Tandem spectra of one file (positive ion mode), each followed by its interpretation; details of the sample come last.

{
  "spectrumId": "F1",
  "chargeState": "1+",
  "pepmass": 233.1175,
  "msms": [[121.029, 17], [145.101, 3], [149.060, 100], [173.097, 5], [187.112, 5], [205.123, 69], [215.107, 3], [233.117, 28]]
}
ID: Ion formula C14H17O3+; adduct and structure open. Confidence 1.00. Elutes at 9.6 min.
Annotated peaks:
121.029 C7H5O2+
149.060 C9H9O2+
173.097 C12H13O+
187.112 C13H15O+
205.123 C13H17O2+
233.117 C14H17O3+ (precursor)

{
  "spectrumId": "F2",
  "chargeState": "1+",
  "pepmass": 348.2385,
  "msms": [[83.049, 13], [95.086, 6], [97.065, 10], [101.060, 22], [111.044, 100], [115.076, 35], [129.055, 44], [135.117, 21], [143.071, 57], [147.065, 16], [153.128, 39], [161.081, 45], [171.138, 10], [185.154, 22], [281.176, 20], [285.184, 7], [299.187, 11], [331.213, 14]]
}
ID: Ion formula C17H34NO6+; adduct and structure open. Likely class: Fatty Acyls. Confidence 1.00. Elutes at 9.6 min.
Annotated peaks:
83.049 C5H7O+
95.086 C7H11+
97.065 C6H9O+
101.060 C5H9O2+
111.044 C6H7O2+
115.076 C6H11O2+
129.055 C6H9O3+
135.117 C10H15+
143.071 C7H11O3+
147.065 C6H11O4+
153.128 C10H17O+
161.081 C7H13O4+
171.138 C10H19O2+
185.154 C11H21O2+
281.176 C16H25O4+
331.213 C17H31O6+

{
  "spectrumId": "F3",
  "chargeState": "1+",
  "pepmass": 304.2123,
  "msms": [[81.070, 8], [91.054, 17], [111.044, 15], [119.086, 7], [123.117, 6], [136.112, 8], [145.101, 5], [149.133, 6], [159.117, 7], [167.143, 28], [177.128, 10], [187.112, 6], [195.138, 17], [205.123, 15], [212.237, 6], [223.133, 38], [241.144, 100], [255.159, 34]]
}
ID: Ion C15H30NO5+, likely [M+NH4]+ of C15H26O5; structure open. Confidence 0.97. Elutes at 9.6 min.
Annotated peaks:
81.070 C6H9+
91.054 C7H7+
111.044 C6H7O2+
119.086 C9H11+
123.117 C9H15+
145.101 C11H13+
149.133 C11H17+
159.117 C12H15+
167.143 C11H19O+
177.128 C12H17O+
187.112 C13H15O+
195.138 C12H19O2+
205.123 C13H17O2+
223.133 C13H19O3+
241.144 C13H21O4+
255.159 C14H23O4+

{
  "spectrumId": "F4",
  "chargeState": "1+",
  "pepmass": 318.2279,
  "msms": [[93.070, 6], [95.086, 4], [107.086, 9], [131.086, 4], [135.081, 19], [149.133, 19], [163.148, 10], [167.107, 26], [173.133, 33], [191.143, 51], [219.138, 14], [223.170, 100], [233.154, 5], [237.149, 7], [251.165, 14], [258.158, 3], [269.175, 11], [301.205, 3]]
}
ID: Ion formula C16H32NO5+; adduct and structure open. Confidence 1.00. Elutes at 9.6 min.
Annotated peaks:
93.070 C7H9+
95.086 C7H11+
107.086 C8H11+
135.081 C9H11O+
149.133 C11H17+
163.148 C12H19+
167.107 C10H15O2+
173.133 C13H17+
191.143 C13H19O+
219.138 C14H19O2+
223.170 C14H23O2+
233.154 C15H21O2+
237.149 C14H21O3+
251.165 C15H23O3+
269.175 C15H25O4+

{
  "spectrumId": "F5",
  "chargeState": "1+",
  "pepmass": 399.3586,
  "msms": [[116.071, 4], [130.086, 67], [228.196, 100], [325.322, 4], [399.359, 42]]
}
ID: Ion C23H47N2O3+, likely [M+H]+ of C23H46N2O3; structure open. Confidence 0.96. Elutes at 9.6 min.
Annotated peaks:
116.071 C5H10NO2+
130.086 C6H12NO2+
228.196 C13H26NO2+
325.322 C20H41N2O+
399.359 C23H47N2O3+ (precursor)

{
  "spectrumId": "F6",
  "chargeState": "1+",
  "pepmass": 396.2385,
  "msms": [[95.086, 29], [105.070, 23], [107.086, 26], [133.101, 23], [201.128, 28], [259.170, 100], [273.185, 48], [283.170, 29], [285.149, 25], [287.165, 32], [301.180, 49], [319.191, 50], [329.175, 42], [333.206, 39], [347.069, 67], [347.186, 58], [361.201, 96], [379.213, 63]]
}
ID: Ion C21H34NO6+, likely [M+NH4]+ of C21H30O6; structure open. Confidence 0.99. Elutes at 9.7 min.
Annotated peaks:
95.086 C7H11+
105.070 C8H9+
107.086 C8H11+
133.101 C10H13+
201.128 C14H17O+
259.170 C17H23O2+
273.185 C18H25O2+
283.170 C19H23O2+
285.149 C18H21O3+
287.165 C18H23O3+
301.180 C19H25O3+
319.191 C19H27O4+
329.175 C20H25O4+
333.206 C20H29O4+
347.186 C20H27O5+
361.201 C21H29O5+

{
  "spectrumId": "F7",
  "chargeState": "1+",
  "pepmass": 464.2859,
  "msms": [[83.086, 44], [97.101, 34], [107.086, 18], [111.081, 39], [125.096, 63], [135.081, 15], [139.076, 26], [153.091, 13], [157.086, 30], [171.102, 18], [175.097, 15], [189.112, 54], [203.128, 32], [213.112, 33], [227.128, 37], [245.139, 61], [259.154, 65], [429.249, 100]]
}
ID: Ion C22H42NO9+, likely [M+NH4]+ of C22H38O9; structure open. Confidence 0.97. Elutes at 9.7 min.
Possible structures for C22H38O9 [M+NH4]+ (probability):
COC(=O)CCCCCCCC(=O)OCC(O)COC(=O)CCCCCCCC(=O)O (in silico): 0.05
COC(=O)CCCCCCCC(=O)OC(CO)COC(=O)CCCCCCCC(=O)O (in silico): 0.04
COC(=O)CCCCCCCC(=O)OCC(CO)OC(=O)CCCCCCCC(=O)O (in silico): 0.04
something else: 0.87
Annotated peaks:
83.086 C6H11+
97.101 C7H13+
107.086 C8H11+
111.081 C7H11O+
125.096 C8H13O+
135.081 C9H11O+
139.076 C8H11O2+
153.091 C9H13O2+
157.086 C8H13O3+
171.102 C9H15O3+
175.097 C8H15O4+
189.112 C9H17O4+
203.128 C10H19O4+
213.112 C11H17O4+
227.128 C12H19O4+
245.139 C12H21O5+
259.154 C13H23O5+
429.249 C22H37O8+

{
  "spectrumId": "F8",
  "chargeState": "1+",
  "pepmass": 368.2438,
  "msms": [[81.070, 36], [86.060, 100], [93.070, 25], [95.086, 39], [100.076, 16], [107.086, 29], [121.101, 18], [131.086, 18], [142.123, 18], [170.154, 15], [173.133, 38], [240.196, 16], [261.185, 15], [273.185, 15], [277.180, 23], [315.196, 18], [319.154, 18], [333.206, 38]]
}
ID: Ion formula C20H34NO5+; adduct and structure open. Confidence 1.00. Elutes at 9.7 min.
Annotated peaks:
81.070 C6H9+
93.070 C7H9+
95.086 C7H11+
107.086 C8H11+
121.101 C9H13+
131.086 C10H11+
170.154 C10H20NO+
173.133 C13H17+
240.196 C14H26NO2+
261.185 C17H25O2+
273.185 C18H25O2+
277.180 C17H25O3+
315.196 C20H27O3+
333.206 C20H29O4+

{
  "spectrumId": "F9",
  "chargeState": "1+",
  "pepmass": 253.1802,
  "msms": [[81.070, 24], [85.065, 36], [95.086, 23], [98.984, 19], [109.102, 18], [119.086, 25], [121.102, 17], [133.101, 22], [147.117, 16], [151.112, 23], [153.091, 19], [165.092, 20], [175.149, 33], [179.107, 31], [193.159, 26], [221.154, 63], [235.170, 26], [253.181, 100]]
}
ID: Ion formula C15H25O3+; adduct and structure open. Confidence 1.00. Elutes at 9.7 min.
Annotated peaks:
81.070 C6H9+
85.065 C5H9O+
95.086 C7H11+
109.102 C8H13+
119.086 C9H11+
121.102 C9H13+
133.101 C10H13+
147.117 C11H15+
151.112 C10H15O+
153.091 C9H13O2+
165.092 C10H13O2+
175.149 C13H19+
179.107 C11H15O2+
193.159 C13H21O+
221.154 C14H21O2+
235.170 C15H23O2+
253.181 C15H25O3+ (precursor)

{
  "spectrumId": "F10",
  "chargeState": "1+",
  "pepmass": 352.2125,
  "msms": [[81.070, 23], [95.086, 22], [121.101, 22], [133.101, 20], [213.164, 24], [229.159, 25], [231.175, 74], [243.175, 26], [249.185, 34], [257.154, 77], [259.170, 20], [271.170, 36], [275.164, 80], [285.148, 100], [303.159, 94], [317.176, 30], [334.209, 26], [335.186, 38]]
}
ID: Ion C19H30NO5+, likely [M+NH4]+ of C19H26O5; structure open. Confidence 0.98. Elutes at 9.7 min.
Annotated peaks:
81.070 C6H9+
95.086 C7H11+
121.101 C9H13+
133.101 C10H13+
213.164 C16H21+
229.159 C16H21O+
231.175 C16H23O+
243.175 C17H23O+
249.185 C16H25O2+
257.154 C17H21O2+
259.170 C17H23O2+
271.170 C18H23O2+
275.164 C17H23O3+
285.148 C18H21O3+
303.159 C18H23O4+
317.176 C19H25O4+
335.186 C19H27O5+

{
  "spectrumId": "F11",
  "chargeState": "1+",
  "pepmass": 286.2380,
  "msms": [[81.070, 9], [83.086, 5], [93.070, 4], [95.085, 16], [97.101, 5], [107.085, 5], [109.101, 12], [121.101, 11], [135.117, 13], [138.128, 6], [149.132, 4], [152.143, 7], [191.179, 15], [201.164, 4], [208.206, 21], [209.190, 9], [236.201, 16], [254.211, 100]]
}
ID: Ion C16H32NO3+, likely [M+H]+ of C16H31NO3; structure open. Confidence 0.99. Elutes at 9.8 min.
Annotated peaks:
81.070 C6H9+
83.086 C6H11+
93.070 C7H9+
95.085 C7H11+
97.101 C7H13+
107.085 C8H11+
109.101 C8H13+
121.101 C9H13+
135.117 C10H15+
138.128 C9H16N+
149.132 C11H17+
152.143 C10H18N+
191.179 C14H23+
201.164 C15H21+
208.206 C14H26N+
209.190 C14H25O+
236.201 C15H26NO+
254.211 C15H28NO2+

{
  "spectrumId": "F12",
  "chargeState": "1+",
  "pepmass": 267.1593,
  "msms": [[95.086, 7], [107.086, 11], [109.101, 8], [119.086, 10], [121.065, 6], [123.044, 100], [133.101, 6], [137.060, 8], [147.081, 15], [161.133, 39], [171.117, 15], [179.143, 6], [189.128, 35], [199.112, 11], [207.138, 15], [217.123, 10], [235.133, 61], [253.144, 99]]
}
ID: Ion formula C15H23O4+; adduct and structure open. Confidence 1.00. Elutes at 9.8 min.
Annotated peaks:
95.086 C7H11+
107.086 C8H11+
109.101 C8H13+
119.086 C9H11+
121.065 C8H9O+
123.044 C7H7O2+
133.101 C10H13+
137.060 C8H9O2+
147.081 C10H11O+
161.133 C12H17+
171.117 C13H15+
179.143 C12H19O+
189.128 C13H17O+
199.112 C14H15O+
207.138 C13H19O2+
217.123 C14H17O2+
235.133 C14H19O3+
253.144 C14H21O4+

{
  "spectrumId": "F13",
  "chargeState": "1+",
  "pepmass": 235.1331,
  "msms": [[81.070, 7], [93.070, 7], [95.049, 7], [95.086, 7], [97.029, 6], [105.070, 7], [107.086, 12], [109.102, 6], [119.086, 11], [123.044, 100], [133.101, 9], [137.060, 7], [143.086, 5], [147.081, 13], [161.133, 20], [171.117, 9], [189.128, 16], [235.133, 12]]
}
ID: Ion formula C14H19O3+; adduct and structure open. Confidence 1.00. May be an in-source fragment of F12. Elutes at 9.8 min.
Annotated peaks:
81.070 C6H9+
93.070 C7H9+
95.049 C6H7O+
95.086 C7H11+
97.029 C5H5O2+
105.070 C8H9+
107.086 C8H11+
109.102 C8H13+
119.086 C9H11+
123.044 C7H7O2+
133.101 C10H13+
137.060 C8H9O2+
143.086 C11H11+
147.081 C10H11O+
161.133 C12H17+
171.117 C13H15+
189.128 C13H17O+
235.133 C14H19O3+ (precursor)

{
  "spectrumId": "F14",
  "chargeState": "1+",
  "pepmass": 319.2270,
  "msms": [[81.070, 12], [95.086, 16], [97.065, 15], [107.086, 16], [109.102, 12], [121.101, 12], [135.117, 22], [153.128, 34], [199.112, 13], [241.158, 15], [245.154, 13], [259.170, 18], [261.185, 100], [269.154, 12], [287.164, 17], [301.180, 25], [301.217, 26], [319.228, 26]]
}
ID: Ion formula C20H31O3+; adduct and structure open. Confidence 1.00. Elutes at 9.9 min.
Annotated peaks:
81.070 C6H9+
95.086 C7H11+
97.065 C6H9O+
107.086 C8H11+
109.102 C8H13+
121.101 C9H13+
135.117 C10H15+
153.128 C10H17O+
241.158 C17H21O+
245.154 C16H21O2+
259.170 C17H23O2+
261.185 C17H25O2+
301.217 C20H29O2+
319.228 C20H31O3+ (precursor)

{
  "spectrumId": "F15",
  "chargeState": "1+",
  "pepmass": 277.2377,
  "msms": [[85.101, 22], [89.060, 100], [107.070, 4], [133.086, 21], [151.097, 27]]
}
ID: Ion formula C15H33O4+; adduct and structure open. Confidence 1.00. Elutes at 9.9 min.
Annotated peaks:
85.101 C6H13+
107.070 C4H11O3+
151.097 C6H15O4+

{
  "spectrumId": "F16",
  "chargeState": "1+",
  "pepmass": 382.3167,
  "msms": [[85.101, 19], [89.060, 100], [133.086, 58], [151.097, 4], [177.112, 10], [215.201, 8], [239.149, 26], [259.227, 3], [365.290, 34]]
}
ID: Ion C19H44NO6+, likely [M+NH4]+ of C19H40O6; structure open. Likely class: Organooxygen compounds. Confidence 1.00. Elutes at 9.9 min.
Possible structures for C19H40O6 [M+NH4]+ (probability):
3,6,9,12,15-Pentaoxatetracosan-1-ol, CCCCCCCCCOCCOCCOCCOCCOCCO: 0.30
CC(C)CCCCCCOCCOCCOCCOCCOCCO: 0.05
CCCCCC(C)CCOCCOCCOCCOCCOCCO: 0.03
something else: 0.62
Annotated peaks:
85.101 C6H13+
89.060 C4H9O2+
133.086 C6H13O3+
177.112 C8H17O4+
239.149 C10H23O6+
365.290 C19H41O6+

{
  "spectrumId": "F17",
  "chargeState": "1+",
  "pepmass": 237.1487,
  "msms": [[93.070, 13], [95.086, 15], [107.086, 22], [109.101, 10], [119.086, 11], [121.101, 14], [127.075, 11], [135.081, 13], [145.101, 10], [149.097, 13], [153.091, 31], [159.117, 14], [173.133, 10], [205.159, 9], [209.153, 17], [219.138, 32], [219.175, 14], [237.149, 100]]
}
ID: Ion formula C14H21O3+; adduct and structure open. Confidence 1.00. Elutes at 9.9 min.
Annotated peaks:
93.070 C7H9+
95.086 C7H11+
107.086 C8H11+
109.101 C8H13+
119.086 C9H11+
121.101 C9H13+
127.075 C7H11O2+
135.081 C9H11O+
145.101 C11H13+
149.097 C10H13O+
153.091 C9H13O2+
159.117 C12H15+
173.133 C13H17+
209.153 C13H21O2+
219.138 C14H19O2+
237.149 C14H21O3+ (precursor)

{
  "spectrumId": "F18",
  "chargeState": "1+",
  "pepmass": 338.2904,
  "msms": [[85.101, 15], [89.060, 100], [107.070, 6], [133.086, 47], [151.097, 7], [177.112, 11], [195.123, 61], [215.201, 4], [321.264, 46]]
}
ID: Ion C17H40NO5+, likely [M+NH4]+ of C17H36O5; structure open. Likely class: Organooxygen compounds. Confidence 0.99. Elutes at 9.9 min.
Possible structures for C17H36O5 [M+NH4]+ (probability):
2-[2-[2-(2-nonoxyethoxy)ethoxy]ethoxy]ethanol, CCCCCCCCCOCCOCCOCCOCCO: 0.34
2-[2-[2-[2-(7-methyloctoxy)ethoxy]ethoxy]ethoxy]ethanol, CC(C)CCCCCCOCCOCCOCCOCCO: 0.06
something else: 0.60
Annotated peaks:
85.101 C6H13+
107.070 C4H11O3+
151.097 C6H15O4+
195.123 C8H19O5+
321.264 C17H37O5+

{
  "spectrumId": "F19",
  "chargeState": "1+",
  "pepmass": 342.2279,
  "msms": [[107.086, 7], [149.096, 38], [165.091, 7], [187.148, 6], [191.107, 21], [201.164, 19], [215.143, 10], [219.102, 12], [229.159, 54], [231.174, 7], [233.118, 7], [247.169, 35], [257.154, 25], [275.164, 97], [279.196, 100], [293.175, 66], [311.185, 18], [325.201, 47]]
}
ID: Ion C18H32NO5+, likely [M+NH4]+ of C18H28O5; structure open. Confidence 0.99. Elutes at 9.9 min.
Annotated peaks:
107.086 C8H11+
149.096 C10H13O+
165.091 C10H13O2+
187.148 C14H19+
201.164 C15H21+
215.143 C15H19O+
229.159 C16H21O+
231.174 C16H23O+
247.169 C16H23O2+
257.154 C17H21O2+
275.164 C17H23O3+
279.196 C17H27O3+
293.175 C17H25O4+
311.185 C17H27O5+
325.201 C18H29O5+

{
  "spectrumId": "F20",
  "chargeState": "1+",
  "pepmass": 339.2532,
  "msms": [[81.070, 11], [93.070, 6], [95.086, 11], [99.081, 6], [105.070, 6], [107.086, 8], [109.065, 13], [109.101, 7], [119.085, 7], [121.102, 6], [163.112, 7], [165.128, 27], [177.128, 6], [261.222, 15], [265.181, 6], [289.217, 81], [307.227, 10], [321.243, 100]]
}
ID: Ion C20H35O4+, likely [M+H]+ of C20H34O4; structure open. Confidence 0.98. Elutes at 9.9 min.
Annotated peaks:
81.070 C6H9+
93.070 C7H9+
95.086 C7H11+
99.081 C6H11O+
105.070 C8H9+
107.086 C8H11+
109.065 C7H9O+
109.101 C8H13+
119.085 C9H11+
121.102 C9H13+
163.112 C11H15O+
165.128 C11H17O+
177.128 C12H17O+
261.222 C18H29O+
265.181 C16H25O3+
289.217 C19H29O2+
307.227 C19H31O3+
321.243 C20H33O3+

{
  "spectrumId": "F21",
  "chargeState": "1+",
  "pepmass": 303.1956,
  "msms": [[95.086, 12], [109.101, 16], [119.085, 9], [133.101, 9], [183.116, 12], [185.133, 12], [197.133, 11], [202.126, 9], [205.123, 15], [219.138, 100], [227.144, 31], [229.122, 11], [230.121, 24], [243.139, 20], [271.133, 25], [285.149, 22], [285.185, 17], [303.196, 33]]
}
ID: Ion formula C19H27O3+; adduct and structure open. Confidence 1.00. Elutes at 10.0 min.
Annotated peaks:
95.086 C7H11+
109.101 C8H13+
119.085 C9H11+
133.101 C10H13+
183.116 C14H15+
185.133 C14H17+
197.133 C15H17+
205.123 C13H17O2+
219.138 C14H19O2+
227.144 C16H19O+
229.122 C15H17O2+
243.139 C16H19O2+
285.185 C19H25O2+
303.196 C19H27O3+ (precursor)

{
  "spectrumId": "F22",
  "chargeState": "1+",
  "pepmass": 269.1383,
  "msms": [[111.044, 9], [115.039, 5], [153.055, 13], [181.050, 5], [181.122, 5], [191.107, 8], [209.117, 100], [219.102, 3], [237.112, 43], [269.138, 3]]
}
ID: Ion formula C14H21O5+; adduct and structure open. Confidence 1.00. Elutes at 10.0 min.
Annotated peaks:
111.044 C6H7O2+
115.039 C5H7O3+
153.055 C8H9O3+
181.050 C9H9O4+
181.122 C11H17O2+
191.107 C12H15O2+
209.117 C12H17O3+
237.112 C13H17O4+
269.138 C14H21O5+ (precursor)

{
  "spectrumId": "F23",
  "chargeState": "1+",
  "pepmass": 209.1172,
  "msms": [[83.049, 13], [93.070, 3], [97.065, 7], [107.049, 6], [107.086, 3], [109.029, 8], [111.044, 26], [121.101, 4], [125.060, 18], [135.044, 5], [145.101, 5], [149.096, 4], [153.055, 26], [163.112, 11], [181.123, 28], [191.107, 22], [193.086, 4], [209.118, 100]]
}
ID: Ion formula C12H17O3+; adduct and structure open. Confidence 1.00. Elutes at 10.0 min.
Annotated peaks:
83.049 C5H7O+
93.070 C7H9+
97.065 C6H9O+
107.049 C7H7O+
107.086 C8H11+
109.029 C6H5O2+
111.044 C6H7O2+
121.101 C9H13+
125.060 C7H9O2+
135.044 C8H7O2+
145.101 C11H13+
149.096 C10H13O+
153.055 C8H9O3+
163.112 C11H15O+
181.123 C11H17O2+
191.107 C12H15O2+
193.086 C11H13O3+
209.118 C12H17O3+ (precursor)

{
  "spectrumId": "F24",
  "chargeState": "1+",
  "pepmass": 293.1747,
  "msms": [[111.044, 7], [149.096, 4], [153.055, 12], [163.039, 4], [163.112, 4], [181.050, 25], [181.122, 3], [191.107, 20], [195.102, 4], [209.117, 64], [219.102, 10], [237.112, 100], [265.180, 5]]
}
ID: Ion formula C17H25O4+; adduct and structure open. Confidence 0.99. Elutes at 10.0 min.
Annotated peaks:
111.044 C6H7O2+
153.055 C8H9O3+
181.050 C9H9O4+
191.107 C12H15O2+
195.102 C11H15O3+
209.117 C12H17O3+
219.102 C13H15O3+
237.112 C13H17O4+
265.180 C16H25O3+

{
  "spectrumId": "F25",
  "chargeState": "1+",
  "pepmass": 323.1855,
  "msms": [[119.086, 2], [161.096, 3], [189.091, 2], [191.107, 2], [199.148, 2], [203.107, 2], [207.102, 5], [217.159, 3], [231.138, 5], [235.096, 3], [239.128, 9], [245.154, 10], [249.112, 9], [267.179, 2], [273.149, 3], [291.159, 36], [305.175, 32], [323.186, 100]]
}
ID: Ion C18H27O5+, likely [M+H]+ of C18H26O5; structure open. Confidence 0.97. Elutes at 10.0 min.
Annotated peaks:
119.086 C9H11+
161.096 C11H13O+
189.091 C12H13O2+
191.107 C12H15O2+
199.148 C15H19+
203.107 C13H15O2+
207.102 C12H15O3+
217.159 C15H21O+
231.138 C15H19O2+
235.096 C13H15O4+
239.128 C13H19O4+
245.154 C16H21O2+
249.112 C14H17O4+
273.149 C17H21O3+
291.159 C17H23O4+
305.175 C18H25O4+
323.186 C18H27O5+ (precursor)

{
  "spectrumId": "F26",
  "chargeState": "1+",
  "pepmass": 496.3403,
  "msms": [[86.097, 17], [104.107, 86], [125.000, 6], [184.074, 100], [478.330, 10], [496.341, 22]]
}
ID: Fragments are those of a lysophosphatidylcholine. Mass fits LPC 16:0, C24H50NO7P, as [M+H]+. Elutes at 10.0 min.
Annotated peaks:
86.097 C5H12N+
104.107 C5H14NO+
125.000 C2H6O4P+
184.074 C5H15NO4P+
478.330 C24H49NO6P+
496.341 C24H51NO7P+ (precursor)

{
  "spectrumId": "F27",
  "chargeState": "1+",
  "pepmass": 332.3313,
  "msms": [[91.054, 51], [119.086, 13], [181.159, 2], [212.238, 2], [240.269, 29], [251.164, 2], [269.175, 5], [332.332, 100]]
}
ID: Benzyl-dimethyl-tetradecylammonium, CCCCCCCCCCCCCC[N+](C)(C)Cc1ccccc1 or a close isomer (C23H42N, [M]+). Likely class: Benzene and substituted derivatives. Confidence 0.96. Elutes at 10.0 min.
Possible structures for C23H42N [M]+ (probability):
Benzyl-dimethyl-tetradecylammonium, CCCCCCCCCCCCCC[N+](C)(C)Cc1ccccc1: 0.96
something else: 0.04
Annotated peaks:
91.054 C7H7+
119.086 C9H11+
212.238 C14H30N+
240.269 C16H34N+
332.332 C23H42N+ (precursor)

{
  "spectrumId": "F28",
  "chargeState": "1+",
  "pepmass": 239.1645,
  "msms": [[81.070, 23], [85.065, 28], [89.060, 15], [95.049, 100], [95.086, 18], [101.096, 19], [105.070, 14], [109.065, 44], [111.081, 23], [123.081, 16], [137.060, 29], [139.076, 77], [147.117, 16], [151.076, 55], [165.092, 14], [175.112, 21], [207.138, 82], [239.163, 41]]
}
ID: Ion formula C14H23O3+; adduct and structure open. Confidence 1.00. Elutes at 10.1 min.
Annotated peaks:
81.070 C6H9+
85.065 C5H9O+
95.049 C6H7O+
95.086 C7H11+
101.096 C6H13O+
105.070 C8H9+
109.065 C7H9O+
111.081 C7H11O+
123.081 C8H11O+
137.060 C8H9O2+
139.076 C8H11O2+
147.117 C11H15+
151.076 C9H11O2+
165.092 C10H13O2+
175.112 C12H15O+
207.138 C13H19O2+
239.163 C14H23O3+ (precursor)

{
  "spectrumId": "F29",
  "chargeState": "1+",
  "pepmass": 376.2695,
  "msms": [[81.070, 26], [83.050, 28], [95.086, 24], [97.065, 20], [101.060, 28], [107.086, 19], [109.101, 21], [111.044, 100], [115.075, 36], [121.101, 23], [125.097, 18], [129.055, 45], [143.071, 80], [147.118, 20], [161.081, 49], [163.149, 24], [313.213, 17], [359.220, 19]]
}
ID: Ion C19H38NO6+, likely [M+NH4]+ of C19H34O6; structure open. Likely class: Fatty Acyls. Confidence 0.94. Elutes at 10.1 min.
Annotated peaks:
81.070 C6H9+
83.050 C5H7O+
95.086 C7H11+
97.065 C6H9O+
101.060 C5H9O2+
107.086 C8H11+
109.101 C8H13+
111.044 C6H7O2+
115.075 C6H11O2+
121.101 C9H13+
125.097 C8H13O+
129.055 C6H9O3+
143.071 C7H11O3+
147.118 C11H15+
161.081 C7H13O4+
163.149 C12H19+

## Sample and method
Source given for the study: Ocean Environmental Samples
Instrument: Q Exactive
Method: Q Exactive LC-MS
Project: 220420 PlumesBlooms EnvMetabOrbi
